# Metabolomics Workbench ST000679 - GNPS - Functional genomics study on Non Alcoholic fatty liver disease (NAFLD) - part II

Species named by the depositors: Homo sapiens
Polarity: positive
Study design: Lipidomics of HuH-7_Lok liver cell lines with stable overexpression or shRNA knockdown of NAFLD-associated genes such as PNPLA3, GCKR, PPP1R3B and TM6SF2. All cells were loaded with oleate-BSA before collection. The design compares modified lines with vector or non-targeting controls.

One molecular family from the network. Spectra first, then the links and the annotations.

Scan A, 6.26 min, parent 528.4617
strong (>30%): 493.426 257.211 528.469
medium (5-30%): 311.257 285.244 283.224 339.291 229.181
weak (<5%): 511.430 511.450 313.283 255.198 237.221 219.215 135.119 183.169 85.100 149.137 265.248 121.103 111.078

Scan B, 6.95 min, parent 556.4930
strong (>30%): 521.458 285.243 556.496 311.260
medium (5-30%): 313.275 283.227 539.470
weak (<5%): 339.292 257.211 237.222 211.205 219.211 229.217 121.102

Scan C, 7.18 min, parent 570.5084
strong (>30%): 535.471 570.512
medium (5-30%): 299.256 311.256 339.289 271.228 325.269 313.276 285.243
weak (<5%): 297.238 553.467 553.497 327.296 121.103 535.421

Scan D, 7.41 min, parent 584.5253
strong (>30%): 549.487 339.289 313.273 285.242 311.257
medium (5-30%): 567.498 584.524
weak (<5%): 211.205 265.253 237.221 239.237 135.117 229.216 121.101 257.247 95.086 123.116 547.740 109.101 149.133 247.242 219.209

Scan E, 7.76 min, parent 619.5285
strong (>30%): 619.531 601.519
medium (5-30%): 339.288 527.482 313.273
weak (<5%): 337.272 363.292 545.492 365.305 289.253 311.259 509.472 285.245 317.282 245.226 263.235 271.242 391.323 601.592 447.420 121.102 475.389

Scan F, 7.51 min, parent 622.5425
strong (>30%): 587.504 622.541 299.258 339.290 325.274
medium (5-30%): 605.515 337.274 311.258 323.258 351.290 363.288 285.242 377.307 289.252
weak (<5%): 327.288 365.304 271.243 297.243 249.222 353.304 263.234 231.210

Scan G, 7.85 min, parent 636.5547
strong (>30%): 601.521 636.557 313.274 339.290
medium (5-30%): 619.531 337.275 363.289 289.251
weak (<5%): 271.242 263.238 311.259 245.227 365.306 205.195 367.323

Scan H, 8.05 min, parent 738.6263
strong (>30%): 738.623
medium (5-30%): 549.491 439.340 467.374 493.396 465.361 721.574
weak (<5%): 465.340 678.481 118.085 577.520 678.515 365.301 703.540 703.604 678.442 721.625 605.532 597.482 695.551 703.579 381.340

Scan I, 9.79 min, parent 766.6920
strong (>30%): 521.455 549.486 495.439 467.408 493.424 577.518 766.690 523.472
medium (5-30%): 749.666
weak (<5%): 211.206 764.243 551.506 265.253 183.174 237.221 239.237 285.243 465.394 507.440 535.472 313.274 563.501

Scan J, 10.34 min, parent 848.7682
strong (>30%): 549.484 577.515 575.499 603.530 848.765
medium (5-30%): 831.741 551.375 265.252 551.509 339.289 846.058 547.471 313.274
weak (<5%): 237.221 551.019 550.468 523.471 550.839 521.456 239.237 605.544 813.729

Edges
G vs D: delta m/z 52.029, +C4H4
D vs A: delta m/z 56.064, +C4H8
I vs D: delta m/z 182.167, +C12H22O
J vs D: delta m/z 264.243, +C18H32O
H vs D: delta m/z 154.101, +C9H14O2
G vs F: delta m/z 14.012, +CH2
G vs E: delta m/z 17.026, +H3N
C vs A: delta m/z 42.047, +C3H6
B vs A: delta m/z 28.031, +C2H4

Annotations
D: Lipid: DG 32:1 (C35H66O5, [M+NH4]+).
G: Level 3: DG 36:3 | C39H70O5 | [M+NH4]+.
A: Ion formula C31H62NO5+; adduct and structure open. Class: Glycerolipids.
I: Lipid: TG 44:1 (C47H88O6, [M+NH4]+).
J: Level 3: TG 50:2 | C53H98O6 | [M+NH4]+. Only the total of carbons and double bonds is known.
H: Ion formula C44H84NO7+; adduct and structure open. Class: Glycerolipids.
F: DG 35:3, C38H68O5, [M+NH4]+; diacylglycerol by its class-specific fragments.
E: Ion formula C39H71O5+; adduct and structure open. Class: Glycerolipids.
C: C34H68NO5+; most likely C34H64O5 as [M+NH4]+. No structure assigned. Class: Glycerolipids.
B: [M+NH4]+ of DG 30:1, C33H62O5 (rule-based lipid annotation).
